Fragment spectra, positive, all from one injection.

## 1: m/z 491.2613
95.086 148 C7H11+; 107.086 163 C8H11+; 111.081 199 C7H11O+; 147.117 208 C11H15+; 255.211 387 C19H27+; 279.210 175 C21H27+; 297.221 1000 C21H29O+; 298.224 245; 315.232 701 C21H31O2+; 316.235 164
Call: The ion is C27H39O8+. Elutes at 173 s.

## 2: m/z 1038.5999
85.065 66 C5H9O+; 253.195 107 C19H25+; 255.211 55 C19H27+; 281.226 546 C21H29+; 282.229 96; 299.236 1000 C21H31O+; 300.240 185; 317.247 130 C21H33O2+; 335.258 590 C21H35O3+; 336.261 108
Call: The ion is C54H88NO18+. Another ion of the same compound would help confirm this. Elutes at 175 s.

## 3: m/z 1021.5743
85.065 62 C5H9O+; 253.195 105 C19H25+; 255.211 60 C19H27+; 281.226 518 C21H29+; 282.230 90; 299.236 1000 C21H31O+; 300.240 158; 317.247 139 C21H33O2+; 335.258 386 C21H35O3+; 336.261 73
Call: The ion is C54H85O18+. Class: Steroids and steroid derivatives. Elutes at 176 s.

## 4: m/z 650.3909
84.045 255 C4H6NO+; 126.055 965 C6H8NO2+; 127.059 52; 138.055 338 C7H8NO2+; 144.066 69 C6H10NO3+; 168.066 133 C8H10NO3+; 173.096 29; 186.076 123 C8H12NO4+; 204.087 1000 C8H14NO5+; 205.090 77
Call: The ion is C35H56NO10+. Elutes at 178 s.

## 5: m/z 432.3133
76.040 569 C2H6NO2+; 81.070 248 C6H9+; 89.060 237; 107.086 281 C8H11+; 158.081 264 C7H12NO3+; 201.164 291 C15H21+; 321.258 304 C24H33+; 339.268 393 C24H35O+; 414.300 1000 C26H40NO3+; 415.304 325
Call: Glycoursodeoxycholic acid, CC(CCC(=O)NCC(=O)O)C1CCC2C3C(O)CC4CC(O)CCC4(C)C3CCC12C or a close isomer (C26H43NO5, [M+H-H2O]+). Class: Steroids and steroid derivatives. Elutes at 179 s.

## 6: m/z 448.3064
76.040 679 C2H6NO2+; 158.081 349 C7H12NO3+ (*C(C)CCC(=O)NCC(=O)O); 209.133 393 C16H17+; 213.164 295 C16H21+; 227.144 228 C16H19O+; 319.242 483 C24H31+; 337.252 865 C24H33O+; 338.256 249; 412.285 1000 C26H38NO3+; 413.289 317
Call: [M+H-H2O]+, C26H43NO6, CC(CCC(=O)NCC(=O)O)C1CCC2C3C(O)CC4CC(O)CCC4(C)C3CC(O)C12C, glycocholic acid [level 2]. Elutes at 180 s.

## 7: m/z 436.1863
95.086 78 C7H11+; 99.080 62 C6H11O+; 107.086 61 C8H11+; 133.101 58 C10H13+; 253.133 61 C16H17N2O+; 271.144 77 C16H19N2O2+; 281.128 141 C17H17N2O2+; 299.138 1000 C17H19N2O3+; 300.142 190; 436.187 218 precursor
Call: Ion C24H26N3O5+, likely [M+H]+ of C24H25N3O5; structure open. Elutes at 181 s.

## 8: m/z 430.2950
76.040 644 C2H6NO2+; 95.086 445 C7H11+; 107.085 514 C8H11+; 109.101 360 C8H13+; 125.096 423 C8H13O+; 209.133 406 C16H17+; 319.242 491 C24H31+; 337.252 893 C24H33O+; 412.285 1000 C26H38NO3+; 430.294 498 precursor
Call: The ion is C26H40NO4+. Elutes at 181 s.

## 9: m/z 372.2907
81.070 433 C6H9+; 89.060 963; 95.086 493 C7H11+; 100.076 391 C5H10NO+; 107.086 401 C8H11+; 133.086 540; 209.133 373; 319.241 484 C24H31+; 337.252 992 C24H33O+; 354.280 1000 C24H36NO+
Call: The ion is C24H38NO2+. Elutes at 182 s.

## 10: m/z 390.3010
71.086 172 C5H11+; 81.070 148 C6H9+; 95.086 175 C7H11+; 107.086 191 C8H11+; 109.101 159 C8H13+; 125.096 172 C8H13O+; 149.023 1000 C8H5O3+; 319.242 162 C24H31+; 337.253 307 C24H33O+; 354.280 351 C24H36NO+
Call: The ion is C24H40NO3+. Elutes at 183 s.

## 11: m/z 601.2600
81.070 32; 89.060 38; 95.086 33; 126.022 41; 243.113 71 C14H15N2O2+; 271.144 62 C16H19N2O2+; 285.123 150 C16H17N2O3+; 299.139 1000 C17H19N2O3+; 300.142 193; 303.133 121 C16H19N2O4+
Call: The ion is C33H37N4O7+. Elutes at 183 s.

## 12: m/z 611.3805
81.070 185 C6H9+; 109.101 235 C8H13+; 141.018 172 C6H5O4+; 145.101 175 C11H13+; 159.117 202 C12H15+; 363.305 160; 381.316 1000 C27H41O+; 382.319 289; 399.326 191 C27H43O2+; 557.348 268 C33H49O7+
Call: The ion is C33H55O10+. Elutes at 186 s.

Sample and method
Sample origin: Homo sapiens
MS platform: Q Exactive
Study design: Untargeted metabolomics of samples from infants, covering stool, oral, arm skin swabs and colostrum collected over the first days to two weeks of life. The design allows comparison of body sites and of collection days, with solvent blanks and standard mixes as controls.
Material: feces
Method: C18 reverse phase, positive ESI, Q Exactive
Time: day 3
Extract: ethanol-water (9:1)
Keywords: SEED, untargeted metabolomics, fecal
Accession: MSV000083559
